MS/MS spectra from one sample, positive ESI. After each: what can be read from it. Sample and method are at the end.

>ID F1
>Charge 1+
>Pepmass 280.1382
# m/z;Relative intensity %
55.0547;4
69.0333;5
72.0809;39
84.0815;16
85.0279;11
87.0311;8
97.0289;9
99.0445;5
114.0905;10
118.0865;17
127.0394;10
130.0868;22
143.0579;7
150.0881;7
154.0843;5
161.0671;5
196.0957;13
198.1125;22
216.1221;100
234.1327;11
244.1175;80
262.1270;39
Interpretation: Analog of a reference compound (CC(C)(C)C(N)C(=O)OCC(=O)C(O)C(O)C(O)CO); mass difference -14.0157, -CH2. Ion C11H22NO7+, neutral C11H21NO7. Probably one CH2 fewer (demethylated form or lower homolog); the site is not known. The formula is firmer than the structure. tR 1674 s.
Assigned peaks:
- 262.1270 C11H20NO6+ loss of H2O
- 244.1175 C11H18NO5+ loss of 2 H2O
- 234.1327 C10H20NO5+ loss of CH2O2
- 216.1221 C10H18NO4+ loss of CH2O2 + H2O
- 198.1125 C10H16NO3+ loss of CH6O4
- 196.0957 C10H14NO3+ loss of CH8O4
- 130.0868 C6H12NO2+
- 118.0865 C5H12NO2+
- 114.0905 C6H12NO+
- 97.0289 C5H5O2+
- 85.0279 C4H5O2+
- 84.0815 C5H10N+
- 72.0809 C4H10N+
- 55.0547 C4H7+

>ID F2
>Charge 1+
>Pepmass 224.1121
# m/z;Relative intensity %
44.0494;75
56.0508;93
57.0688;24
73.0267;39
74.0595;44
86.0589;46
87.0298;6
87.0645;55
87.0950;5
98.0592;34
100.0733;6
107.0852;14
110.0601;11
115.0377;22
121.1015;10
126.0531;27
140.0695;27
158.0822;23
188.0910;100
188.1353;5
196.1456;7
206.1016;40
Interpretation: C8H18NO6+; most likely C8H17NO6 as [M+H]+. No structure assigned. Likely class: Organooxygen compounds. Estimated probability 0.98. tR 1674 s.
Assigned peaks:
- 206.1016 C8H16NO5+ loss of H2O
- 188.0910 C8H14NO4+ loss of 2 H2O
- 158.0822 C7H12NO3+ loss of CH6O3
- 140.0695 C7H10NO2+ loss of CH8O4
- 115.0377 C5H7O3+
- 110.0601 C6H8NO+
- 98.0592 C5H8NO+
- 86.0589 C4H8NO+
- 74.0595 C3H8NO+
- 57.0688 C4H9+
- 44.0494 C2H6N+
Chance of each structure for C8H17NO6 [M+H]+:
- O=CC(NCCO)C(O)C(O)C(O)CO (in silico): 11%
- CC(O)NC(C=O)C(O)C(O)C(O)CO (in silico): 4%
- 2-amino-4,5,6,7,8-pentahydroxyoctan-3-one, CC(N)C(=O)C(O)C(O)C(O)C(O)CO: 3%
- OCCNCC1(O)OCC(O)C(O)C1O (in silico): 3%
- something else: 79%

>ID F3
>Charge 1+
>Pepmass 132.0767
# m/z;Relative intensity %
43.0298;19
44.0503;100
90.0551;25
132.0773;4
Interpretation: Level 2: Creatine | C4H9N3O2 | [M+H]+ | CN(CC(=O)O)C(=N)N Isomers are not excluded. tR 1678 s.
Assigned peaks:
- 132.0773 C4H10N3O2+ precursor
- 90.0551 C3H8NO2+ loss of CH2N2
- 44.0503 C2H6N+ loss of C2H4N2O2

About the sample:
Sample origin: Homo sapiens
MS platform: 6545 Q-TOF LC/MS
Dose: 15 uL injection
Title: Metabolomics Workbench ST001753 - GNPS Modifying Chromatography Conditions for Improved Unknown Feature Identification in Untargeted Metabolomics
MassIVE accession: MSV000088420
